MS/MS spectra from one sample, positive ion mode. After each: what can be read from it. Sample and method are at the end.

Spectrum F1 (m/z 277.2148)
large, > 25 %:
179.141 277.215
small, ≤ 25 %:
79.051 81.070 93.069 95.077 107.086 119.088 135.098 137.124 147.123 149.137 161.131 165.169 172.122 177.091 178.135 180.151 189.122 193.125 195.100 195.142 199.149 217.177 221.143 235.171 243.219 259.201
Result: Composition C18H29O2+; not identified further. Estimated probability 0.98. tR 364 s.
Peak formulas, by exact mass: 277.215: C18H29O2+ (precursor) | 235.171: C15H23O2+ (C3H6 lost) | 199.149: C15H19+ (C3H10O2 lost) | 179.141: C12H19O+ (C6H10O lost) | 177.091: C11H13O2+ | 161.131: C12H17+ | 107.086: C8H11+ | 93.069: C7H9+ | 81.070: C6H9+

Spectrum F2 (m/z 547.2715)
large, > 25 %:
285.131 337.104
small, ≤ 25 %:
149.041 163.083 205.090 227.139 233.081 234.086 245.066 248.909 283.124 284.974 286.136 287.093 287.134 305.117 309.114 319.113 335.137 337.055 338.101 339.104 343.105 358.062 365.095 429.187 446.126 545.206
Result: C24H44NaO12+; most likely C12H22O6 as [2M+Na]+. No structure assigned. Likely class: Hydroxy acids and derivatives. This ion alone may not settle the call. Estimated probability 0.93. tR 180 s.

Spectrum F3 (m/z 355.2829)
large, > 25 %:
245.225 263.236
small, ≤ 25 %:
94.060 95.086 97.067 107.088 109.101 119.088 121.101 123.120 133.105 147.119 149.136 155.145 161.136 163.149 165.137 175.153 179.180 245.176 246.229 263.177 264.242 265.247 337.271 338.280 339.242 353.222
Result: C21H39O4+; most likely C21H38O4 as [M+H]+. No structure assigned. Likely class: Fatty Acyls. Estimated probability 0.95. tR 349 s.
Peak formulas, by exact mass: 337.271: C21H37O3+ (H2O lost) | 263.236: C18H31O+ (C3H8O3 lost) | 245.225: C18H29+ | 245.176: C13H25O4+ | 179.180: C13H23+ | 163.149: C12H19+ | 155.145: C10H19O+ | 121.101: C9H13+ | 109.101: C8H13+ | 95.086: C7H11+

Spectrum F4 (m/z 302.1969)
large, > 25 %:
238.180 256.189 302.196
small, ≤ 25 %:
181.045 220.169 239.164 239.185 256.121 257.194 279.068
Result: C15H28NO5+; most likely C15H27NO5 as [M+H]+. No structure assigned. Estimated probability 0.92. tR 159 s.
Peak formulas, by exact mass: 302.196: C15H28NO5+ (precursor) | 256.189: C14H26NO3+ (CH2O2 lost) | 238.180: C14H24NO2+ (CH2O2 + H2O lost)

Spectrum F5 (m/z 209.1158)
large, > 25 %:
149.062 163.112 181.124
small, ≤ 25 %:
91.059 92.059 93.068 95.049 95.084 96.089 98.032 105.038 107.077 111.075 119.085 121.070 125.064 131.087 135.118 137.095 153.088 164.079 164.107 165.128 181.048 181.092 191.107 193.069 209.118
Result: Composition C12H17O3+; not identified further. Estimated probability 0.92. tR 221 s.
Peak formulas, by exact mass: 209.118: C12H17O3+ (precursor) | 191.107: C12H15O2+ (H2O lost) | 181.124: C11H17O2+ (CO lost) | 165.128: C11H17O+ (CO2 lost) | 163.112: C11H15O+ (CH2O2 lost) | 137.095: C9H13O+ (C3H4O2 lost) | 135.118: C10H15+ (C2H2O3 lost) | 131.087: C10H11+ (C2H6O3 lost) | 119.085: C9H11+ (C3H6O3 lost) | 95.084: C7H11+ | 95.049: C6H7O+

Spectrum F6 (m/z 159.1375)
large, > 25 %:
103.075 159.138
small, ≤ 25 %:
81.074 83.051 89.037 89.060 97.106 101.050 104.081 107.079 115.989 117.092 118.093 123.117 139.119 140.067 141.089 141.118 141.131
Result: C9H19O2+; most likely C9H18O2 as [M+H]+. No structure assigned. Estimated probability 0.93. tR 303 s.
Chance of each structure for C9H18O2 [M+H]+: Methyl n-octanoate, CCCCCCCC(=O)OC: 0.30 | 2-(3-methylbutyl)-1,4-dioxane, CC(C)CCC1COCCO1: 0.08 | Perlargonic acid, CCCCCCCCC(=O)O: 0.07 | none of these: 0.55
Peak formulas, by exact mass: 159.138: C9H19O2+ (precursor) | 123.117: C9H15+ (2 H2O lost) | 117.092: C6H13O2+ (C3H6 lost) | 103.075: C5H11O2+ (C4H8 lost)

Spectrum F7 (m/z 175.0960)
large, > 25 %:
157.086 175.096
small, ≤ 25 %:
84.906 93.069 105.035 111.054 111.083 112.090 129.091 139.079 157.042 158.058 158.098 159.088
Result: C8H15O4+; most likely C8H14O4 as [M+H]+. No structure assigned. Estimated probability 0.93. tR 156 s.
Chance of each structure for C8H14O4 [M+H]+: Suberic acid, O=C(O)CCCCCCC(=O)O: 0.29 | none of these: 0.71
Peak formulas, by exact mass: 175.096: C8H15O4+ (precursor) | 157.086: C8H13O3+ (H2O lost) | 129.091: C7H13O2+ (CH2O2 lost) | 105.035: C7H5O+ (CH10O3 lost)

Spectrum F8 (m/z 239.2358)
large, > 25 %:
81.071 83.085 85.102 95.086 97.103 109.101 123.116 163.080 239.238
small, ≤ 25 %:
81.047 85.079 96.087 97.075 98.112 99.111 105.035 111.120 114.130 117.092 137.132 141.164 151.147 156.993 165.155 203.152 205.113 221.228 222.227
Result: Composition C16H31O+; not identified further. Estimated probability 0.95. tR 457 s.
Peak formulas, by exact mass: 239.238: C16H31O+ (precursor) | 221.228: C16H29+ (H2O lost) | 151.147: C11H19+ (C5H12O lost) | 141.164: C10H21+ (C6H10O lost) | 137.132: C10H17+ | 123.116: C9H15+ | 109.101: C8H13+ | 97.103: C7H13+ | 95.086: C7H11+ | 85.102: C6H13+ | 83.085: C6H11+ | 81.071: C6H9+

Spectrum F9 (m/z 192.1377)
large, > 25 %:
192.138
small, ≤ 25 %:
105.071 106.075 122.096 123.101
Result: C12H18NO+; most likely C12H17NO as [M+H]+. No structure assigned. Estimated probability 0.99. tR 228 s.
Chance of each structure for C12H17NO [M+H]+: N-Phenethylisobutyramide, CC(C)C(=O)NCCc1ccccc1: 0.24 | C4 0 N-Acyl 2-phenylethylamine, CCCC(=O)NCCc1ccccc1: 0.13 | none of these: 0.63
Peak formulas, by exact mass: 192.138: C12H18NO+ (precursor) | 122.096: C8H12N+ (C4H6O lost) | 105.071: C8H9+ (C4H9NO lost)

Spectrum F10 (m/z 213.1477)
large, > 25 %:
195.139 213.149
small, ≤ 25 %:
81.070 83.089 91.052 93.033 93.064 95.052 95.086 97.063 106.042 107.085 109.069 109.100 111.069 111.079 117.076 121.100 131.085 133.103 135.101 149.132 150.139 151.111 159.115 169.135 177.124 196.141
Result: Composition C12H21O3+; not identified further. Estimated probability 1.00. tR 249 s.
Peak formulas, by exact mass: 213.149: C12H21O3+ (precursor) | 195.139: C12H19O2+ (H2O lost) | 159.115: C12H15+ (3 H2O lost) | 149.132: C11H17+ (CH2O2 + H2O lost) | 135.101: C6H15O3+ (C6H6 lost) | 121.100: C9H13+ (C3H8O3 lost) | 111.079: C7H11O+ | 107.085: C8H11+ | 97.063: C6H9O+ | 95.086: C7H11+ | 81.070: C6H9+

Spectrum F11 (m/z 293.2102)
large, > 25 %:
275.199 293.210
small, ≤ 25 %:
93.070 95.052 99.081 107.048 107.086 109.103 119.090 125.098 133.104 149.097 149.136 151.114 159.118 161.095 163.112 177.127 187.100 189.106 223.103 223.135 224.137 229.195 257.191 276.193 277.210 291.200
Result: Composition C18H29O3+; not identified further. Estimated probability 0.99. tR 289 s.
Peak formulas, by exact mass: 293.210: C18H29O3+ (precursor) | 275.199: C18H27O2+ (H2O lost) | 257.191: C18H25O+ (2 H2O lost) | 229.195: C17H25+ (CH2O2 + H2O lost) | 223.135: C13H19O3+ (C5H10 lost) | 177.127: C12H17O+ | 163.112: C11H15O+ | 161.095: C11H13O+ | 159.118: C12H15+ | 149.097: C10H13O+ | 109.103: C8H13+ | 107.086: C8H11+ | 107.048: C7H7O+ | 99.081: C6H11O+ | 93.070: C7H9+

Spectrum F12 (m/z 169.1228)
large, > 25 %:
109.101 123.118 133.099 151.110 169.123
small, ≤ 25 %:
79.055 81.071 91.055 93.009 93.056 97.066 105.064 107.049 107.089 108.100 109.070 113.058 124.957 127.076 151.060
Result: Composition C10H17O2+; not identified further. Estimated probability 0.99. tR 373 s.
Peak formulas, by exact mass: 169.123: C10H17O2+ (precursor) | 151.110: C10H15O+ (H2O lost) | 127.076: C7H11O2+ (C3H6 lost) | 123.118: C9H15+ (CH2O2 lost) | 113.058: C6H9O2+ (C4H8 lost) | 109.101: C8H13+ (C2H4O2 lost) | 107.049: C7H7O+ (C3H10O lost) | 97.066: C6H9O+ (C4H8O lost) | 91.055: C7H7+ (C3H10O2 lost) | 81.071: C6H9+ (C4H8O2 lost) | 79.055: C6H7+ (C4H10O2 lost)

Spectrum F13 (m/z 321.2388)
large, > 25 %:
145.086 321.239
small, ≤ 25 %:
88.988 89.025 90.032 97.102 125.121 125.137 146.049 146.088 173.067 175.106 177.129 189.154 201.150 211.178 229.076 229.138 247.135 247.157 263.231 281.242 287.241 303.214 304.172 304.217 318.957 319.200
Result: Composition C18H34NaO3+; not identified further. This ion alone may not settle the call. Estimated probability 0.95. tR 402 s.
Peak formulas, by exact mass: 321.239: C18H34NaO3+ (precursor) | 201.150: C11H21O3+ | 145.086: C7H13O3+ | 89.025: C3H5O3+

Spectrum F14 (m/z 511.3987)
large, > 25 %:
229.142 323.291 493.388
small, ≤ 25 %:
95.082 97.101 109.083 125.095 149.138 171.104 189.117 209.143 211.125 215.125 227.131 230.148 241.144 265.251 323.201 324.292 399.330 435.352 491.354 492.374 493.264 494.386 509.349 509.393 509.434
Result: C30H55O6+; most likely C30H54O6 as [M+H]+. No structure assigned. Estimated probability 0.95. tR 507 s.
Chance of each structure for C30H54O6 [M+H]+: CCCCCCCCC=CCCCCCCCC(=O)OCC(C)OC(=O)CCCCCCCC(=O)O (in silico): 0.05 | CCCCCCCCC=CCCCCCCCC(=O)OCCCOC(=O)CCCCCCCC(=O)O (in silico): 0.05 | CCCCCCCCC=CCCCCCCCC(=O)OC(C)COC(=O)CCCCCCCC(=O)O (in silico): 0.04 | none of these: 0.86
Peak formulas, by exact mass: 493.388: C30H53O5+ (H2O lost) | 399.330: C27H43O2+ | 323.291: C21H39O2+ | 265.251: C18H33O+ | 229.142: C12H21O4+

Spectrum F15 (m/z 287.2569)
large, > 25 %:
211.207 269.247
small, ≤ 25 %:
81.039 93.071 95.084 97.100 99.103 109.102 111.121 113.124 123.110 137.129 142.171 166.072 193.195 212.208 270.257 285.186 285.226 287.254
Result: C17H35O3+; most likely C17H34O3 as [M+H]+. No structure assigned. Estimated probability 0.95. tR 435 s.
Chance of each structure for C17H34O3 [M+H]+: 3-hydroxypropyl tetradecanoate, CCCCCCCCCCCCCC(=O)OCCCO: 0.25 | 2-hydroxypropyl tetradecanoate, CCCCCCCCCCCCCC(=O)OCC(C)O: 0.05 | none of these: 0.70
Peak formulas, by exact mass: 269.247: C17H33O2+ (H2O lost) | 211.207: C14H27O+ (C3H8O2 lost) | 193.195: C14H25+ (C3H10O3 lost) | 97.100: C7H13+ | 95.084: C7H11+

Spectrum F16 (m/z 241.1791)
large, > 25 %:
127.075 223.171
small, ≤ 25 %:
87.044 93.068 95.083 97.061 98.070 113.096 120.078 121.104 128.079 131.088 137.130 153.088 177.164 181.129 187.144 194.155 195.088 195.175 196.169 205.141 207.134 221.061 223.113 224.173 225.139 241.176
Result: Composition C14H25O3+; not identified further. Estimated probability 0.92. tR 299 s.
Peak formulas, by exact mass: 223.171: C14H23O2+ (H2O lost) | 195.175: C13H23O+ (CH2O2 lost) | 177.164: C13H21+ (CH2O2 + H2O lost) | 127.075: C7H11O2+ | 113.096: C7H13O+ | 93.068: C7H9+ | 87.044: C4H7O2+

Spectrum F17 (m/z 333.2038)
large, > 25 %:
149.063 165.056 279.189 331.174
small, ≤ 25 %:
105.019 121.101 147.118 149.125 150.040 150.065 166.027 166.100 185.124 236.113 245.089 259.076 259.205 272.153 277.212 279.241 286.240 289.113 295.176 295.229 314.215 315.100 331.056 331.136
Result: Unassigned. tR 274 s.

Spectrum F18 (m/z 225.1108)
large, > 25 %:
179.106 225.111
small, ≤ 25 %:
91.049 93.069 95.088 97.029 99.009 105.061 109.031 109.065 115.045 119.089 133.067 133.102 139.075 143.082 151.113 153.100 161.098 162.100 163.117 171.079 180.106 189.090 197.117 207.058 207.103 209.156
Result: Composition C12H17O4+; not identified further. Estimated probability 0.99. tR 210 s.
Peak formulas, by exact mass: 225.111: C12H17O4+ (precursor) | 207.103: C12H15O3+ (H2O lost) | 197.117: C11H17O3+ (CO lost) | 189.090: C12H13O2+ (2 H2O lost) | 179.106: C11H15O2+ (CH2O2 lost) | 171.079: C12H11O+ (3 H2O lost) | 151.113: C10H15O+ (C2H2O3 lost) | 139.075: C8H11O2+ (C4H6O2 lost) | 133.102: C10H13+ (C2H4O4 lost) | 109.065: C7H9O+ | 99.009: C4H3O3+ | 97.029: C5H5O2+ | 93.069: C7H9+

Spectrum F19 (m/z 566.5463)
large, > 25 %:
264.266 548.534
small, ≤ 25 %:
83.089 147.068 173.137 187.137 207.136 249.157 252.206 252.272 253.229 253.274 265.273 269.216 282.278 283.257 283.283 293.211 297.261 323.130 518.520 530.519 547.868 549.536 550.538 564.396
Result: Level 3: Cer 18:1;O2/18:0 | C36H71NO3 | [M+H]+. tR 520 s.
Peak formulas, by exact mass: 548.534: C36H70NO2+ (H2O lost) | 282.278: C18H36NO+ | 264.266: C18H34N+ | 207.136: C13H19O2+

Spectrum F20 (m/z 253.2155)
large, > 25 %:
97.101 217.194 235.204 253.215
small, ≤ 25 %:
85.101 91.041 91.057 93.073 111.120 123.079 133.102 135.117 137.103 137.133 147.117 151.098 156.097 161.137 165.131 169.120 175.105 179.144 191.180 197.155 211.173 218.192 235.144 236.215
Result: Composition C16H29O2+; not identified further. Estimated probability 0.94. tR 328 s.
Peak formulas, by exact mass: 253.215: C16H29O2+ (precursor) | 235.204: C16H27O+ (H2O lost) | 217.194: C16H25+ (2 H2O lost) | 197.155: C12H21O2+ (C4H8 lost) | 191.180: C14H23+ (C2H6O2 lost) | 179.144: C12H19O+ (C4H10O lost) | 169.120: C10H17O2+ (C6H12 lost) | 137.133: C10H17+ | 135.117: C10H15+ | 133.102: C10H13+ | 123.079: C8H11O+ | 97.101: C7H13+ | 85.101: C6H13+

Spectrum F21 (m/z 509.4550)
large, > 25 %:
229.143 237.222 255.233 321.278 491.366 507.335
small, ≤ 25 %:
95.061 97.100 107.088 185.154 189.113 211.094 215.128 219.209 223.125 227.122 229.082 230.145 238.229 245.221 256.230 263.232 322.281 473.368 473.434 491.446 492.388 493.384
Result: Composition C32H61O4+; not identified further. Estimated probability 0.92. tR 429 s.
Peak formulas, by exact mass: 491.446: C32H59O3+ (H2O lost) | 473.434: C32H57O2+ (2 H2O lost) | 321.278: C21H37O2+ | 255.233: C16H31O2+ | 237.222: C16H29O+ | 229.143: C12H21O4+ | 219.209: C16H27+ | 215.128: C11H19O4+ | 189.113: C9H17O4+ | 185.154: C11H21O2+ | 97.100: C7H13+

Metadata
Source given for the study: environmental samples
Instrument: maXis
Study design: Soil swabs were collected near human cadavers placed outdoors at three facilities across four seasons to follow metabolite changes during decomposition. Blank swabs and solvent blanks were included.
Sample metadata: treatment: cadaver decomposition; setting: semi-arid steppe facility; material: soil swab near human cadaver; method: reverse phase C18, positive ESI, maXis II
Title: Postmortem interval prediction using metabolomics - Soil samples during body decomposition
